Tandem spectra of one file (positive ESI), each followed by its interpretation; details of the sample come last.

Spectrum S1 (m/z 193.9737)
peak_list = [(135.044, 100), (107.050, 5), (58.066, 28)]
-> Not annotated. Retention time: 196 s.

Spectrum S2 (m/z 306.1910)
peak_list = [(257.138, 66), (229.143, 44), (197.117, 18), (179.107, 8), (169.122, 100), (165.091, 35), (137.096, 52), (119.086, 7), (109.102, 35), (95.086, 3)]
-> Composition C14H28NO6+; not identified further. Class: Fatty Acyls. Confidence 1.00. Retention time: 201 s.
Peak formulas, by exact mass: 109.102 C8H13+ | 119.086 C9H11+ | 137.096 C9H13O+ | 165.091 C10H13O2+ | 169.122 C10H17O2+ | 179.107 C11H15O2+ | 197.117 C11H17O3+ | 229.143 C12H21O4+ (C2H7NO2 lost) | 257.138 C13H21O5+ (CH7NO lost)

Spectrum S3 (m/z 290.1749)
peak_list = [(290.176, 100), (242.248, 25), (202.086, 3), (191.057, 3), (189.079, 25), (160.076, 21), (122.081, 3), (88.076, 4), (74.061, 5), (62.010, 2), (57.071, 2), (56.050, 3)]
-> Composition C17H24NO3+; not identified further. Class: Quinolines and derivatives. Confidence 0.95. Retention time: 208 s.
Peak formulas, by exact mass: 56.050 C3H6N+ | 57.071 C4H9+ | 74.061 C3H8NO+ | 88.076 C4H10NO+ | 122.081 C4H12NO3+ | 160.076 C10H10NO+ | 189.079 C11H11NO2+• | 191.057 C10H9NO3+• | 202.086 C12H12NO2+ (C5H12O lost) | 290.176 C17H24NO3+ (precursor)

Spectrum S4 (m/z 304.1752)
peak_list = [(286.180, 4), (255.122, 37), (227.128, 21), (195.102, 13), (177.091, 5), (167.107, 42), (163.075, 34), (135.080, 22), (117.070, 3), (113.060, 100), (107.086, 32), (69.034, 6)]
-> Composition C14H26NO6+; not identified further. Confidence 1.00. Retention time: 196 s.
Peak formulas, by exact mass: 69.034 C4H5O+ | 107.086 C8H11+ | 113.060 C6H9O2+ | 135.080 C9H11O+ | 163.075 C10H11O2+ | 167.107 C10H15O2+ | 177.091 C11H13O2+ | 195.102 C11H15O3+ | 227.128 C12H19O4+ (C2H7NO2 lost) | 255.122 C13H19O5+ (CH7NO lost)

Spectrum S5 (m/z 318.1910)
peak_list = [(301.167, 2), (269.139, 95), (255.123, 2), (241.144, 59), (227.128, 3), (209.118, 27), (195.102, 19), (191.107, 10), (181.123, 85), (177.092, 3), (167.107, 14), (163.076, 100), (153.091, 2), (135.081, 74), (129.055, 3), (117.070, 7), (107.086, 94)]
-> Composition C15H28NO6+; not identified further. Confidence 0.96. Retention time: 223 s.
Peak formulas, by exact mass: 107.086 C8H11+ | 117.070 C9H9+ | 135.081 C9H11O+ | 163.076 C10H11O2+ | 167.107 C10H15O2+ | 181.123 C11H17O2+ | 191.107 C12H15O2+ | 209.118 C12H17O3+ | 241.144 C13H21O4+ (C2H7NO2 lost) | 269.139 C14H21O5+ (CH7NO lost)

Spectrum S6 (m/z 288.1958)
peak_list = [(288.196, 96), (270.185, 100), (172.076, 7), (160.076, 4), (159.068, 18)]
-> Composition C18H26NO2+; not identified further. Class: Quinolines and derivatives. Confidence 1.00. Retention time: 188 s.
Peak formulas, by exact mass: 159.068 C10H9NO+• | 172.076 C11H10NO+ | 270.185 C18H24NO+ (H2O lost) | 288.196 C18H26NO2+ (precursor)

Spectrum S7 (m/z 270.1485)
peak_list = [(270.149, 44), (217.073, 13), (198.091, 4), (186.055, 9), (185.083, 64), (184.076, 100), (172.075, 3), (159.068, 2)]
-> Best formula C17H19NO2 as [M+H]+; not identified further. Retention time: 184 s.
Peak formulas, by exact mass: 184.076 C12H10NO+ (C5H10O lost) | 185.083 C12H11NO+• | 186.055 C11H8NO2+ (C6H12 lost) | 270.149 C17H20NO2+ (precursor)

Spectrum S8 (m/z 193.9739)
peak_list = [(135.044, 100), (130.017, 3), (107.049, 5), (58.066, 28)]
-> Unknown. Retention time: 174 s.

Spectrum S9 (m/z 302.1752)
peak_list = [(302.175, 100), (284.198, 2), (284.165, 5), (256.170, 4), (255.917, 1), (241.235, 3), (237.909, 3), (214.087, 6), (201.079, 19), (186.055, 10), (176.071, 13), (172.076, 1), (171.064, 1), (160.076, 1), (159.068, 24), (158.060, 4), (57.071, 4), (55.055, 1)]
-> C18H24NO3+; most likely C18H23NO3 as [M+H]+. No structure assigned. Class: Quinolines and derivatives. Confidence 0.98. Retention time: 207 s.
Peak formulas, by exact mass: 57.071 C4H9+ | 158.060 C10H8NO+ | 159.068 C10H9NO+• | 160.076 C10H10NO+ | 172.076 C11H10NO+ | 176.071 C10H10NO2+ | 186.055 C11H8NO2+ | 201.079 C12H11NO2+• | 214.087 C13H12NO2+ (C5H12O lost) | 256.170 C17H22NO+ (CH2O2 lost) | 284.165 C18H22NO2+ (H2O lost) | 302.175 C18H24NO3+ (precursor)

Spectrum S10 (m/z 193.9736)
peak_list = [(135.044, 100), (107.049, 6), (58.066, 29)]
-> No confident match or formula. Retention time: 172 s.

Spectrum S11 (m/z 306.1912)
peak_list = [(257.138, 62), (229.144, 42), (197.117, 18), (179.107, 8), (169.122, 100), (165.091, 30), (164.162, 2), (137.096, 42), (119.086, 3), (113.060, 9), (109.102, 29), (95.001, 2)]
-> Composition C14H28NO6+; not identified further. Class: Fatty Acyls. Confidence 1.00. Retention time: 206 s.
Peak formulas, by exact mass: 109.102 C8H13+ | 113.060 C6H9O2+ | 137.096 C9H13O+ | 165.091 C10H13O2+ | 169.122 C10H17O2+ | 179.107 C11H15O2+ | 197.117 C11H17O3+ | 229.144 C12H21O4+ (C2H7NO2 lost) | 257.138 C13H21O5+ (CH7NO lost)

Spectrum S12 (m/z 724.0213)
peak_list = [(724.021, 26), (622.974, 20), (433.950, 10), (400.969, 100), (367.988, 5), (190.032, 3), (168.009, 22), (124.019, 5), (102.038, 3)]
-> Not annotated. Retention time: 176 s.

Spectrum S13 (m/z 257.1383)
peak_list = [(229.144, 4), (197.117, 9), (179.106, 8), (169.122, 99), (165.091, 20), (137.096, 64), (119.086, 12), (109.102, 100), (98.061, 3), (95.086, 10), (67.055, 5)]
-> Composition C13H21O5+; not identified further. Confidence 1.00. Retention time: 203 s.
Peak formulas, by exact mass: 67.055 C5H7+ | 95.086 C7H11+ | 109.102 C8H13+ | 119.086 C9H11+ | 137.096 C9H13O+ | 165.091 C10H13O2+ (C3H8O3 lost) | 169.122 C10H17O2+ (C3H4O3 lost) | 179.106 C11H15O2+ (C2H6O3 lost) | 197.117 C11H17O3+ (C2H4O2 lost) | 229.144 C12H21O4+ (CO lost)

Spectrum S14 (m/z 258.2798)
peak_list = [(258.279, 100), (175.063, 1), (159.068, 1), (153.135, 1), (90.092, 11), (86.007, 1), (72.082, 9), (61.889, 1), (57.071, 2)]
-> Not annotated. Retention time: 212 s.

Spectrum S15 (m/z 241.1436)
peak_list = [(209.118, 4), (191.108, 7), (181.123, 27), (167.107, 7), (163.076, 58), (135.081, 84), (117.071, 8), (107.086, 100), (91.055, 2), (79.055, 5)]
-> C13H21O4+; most likely C13H20O4 as [M+H]+. No structure assigned. Confidence 0.93. Retention time: 221 s.
Peak formulas, by exact mass: 79.055 C6H7+ | 107.086 C8H11+ | 117.071 C9H9+ | 135.081 C9H11O+ | 163.076 C10H11O2+ (C3H10O2 lost) | 167.107 C10H15O2+ (C3H6O2 lost) | 181.123 C11H17O2+ (C2H4O2 lost)

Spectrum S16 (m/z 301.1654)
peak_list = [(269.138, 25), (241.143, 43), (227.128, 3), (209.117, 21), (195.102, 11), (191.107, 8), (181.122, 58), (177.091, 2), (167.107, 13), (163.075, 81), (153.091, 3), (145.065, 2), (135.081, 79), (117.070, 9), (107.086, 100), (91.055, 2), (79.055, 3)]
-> C15H25O6+; most likely C15H24O6 as [M+H]+. No structure assigned. Confidence 0.97. Retention time: 220 s.
Peak formulas, by exact mass: 107.086 C8H11+ | 117.070 C9H9+ | 135.081 C9H11O+ | 163.075 C10H11O2+ | 167.107 C10H15O2+ | 181.122 C11H17O2+ | 191.107 C12H15O2+ | 195.102 C11H15O3+ | 209.117 C12H17O3+ (C3H8O3 lost) | 241.143 C13H21O4+ (C2H4O2 lost) | 269.138 C14H21O5+ (CH4O lost)

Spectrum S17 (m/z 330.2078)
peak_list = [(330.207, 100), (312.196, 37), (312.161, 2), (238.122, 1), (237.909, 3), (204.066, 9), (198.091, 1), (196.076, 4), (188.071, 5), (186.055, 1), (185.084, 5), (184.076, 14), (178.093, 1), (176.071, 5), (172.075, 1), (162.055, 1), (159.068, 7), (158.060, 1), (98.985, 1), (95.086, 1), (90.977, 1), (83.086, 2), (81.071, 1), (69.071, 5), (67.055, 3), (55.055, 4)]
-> Unassigned. Retention time: 222 s.

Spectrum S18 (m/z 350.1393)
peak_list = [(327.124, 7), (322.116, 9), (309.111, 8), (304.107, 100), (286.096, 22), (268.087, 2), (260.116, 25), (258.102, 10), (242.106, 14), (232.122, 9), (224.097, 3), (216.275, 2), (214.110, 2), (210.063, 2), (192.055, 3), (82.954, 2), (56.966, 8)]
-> Unknown. Retention time: 174 s.

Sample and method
Acquired on: Q Exactive Focus
Preparation in this study: UHPLC-HRMS on a Q Exactive Focus in positive ionisation mode.
Method: UHPLC-HRMS Q Exactive Focus positive mode
Run type: pooled QC
Study: PA M1 PA14 dataset workshop material
Tags: workshop, pseudomonas aeruginosa
MassIVE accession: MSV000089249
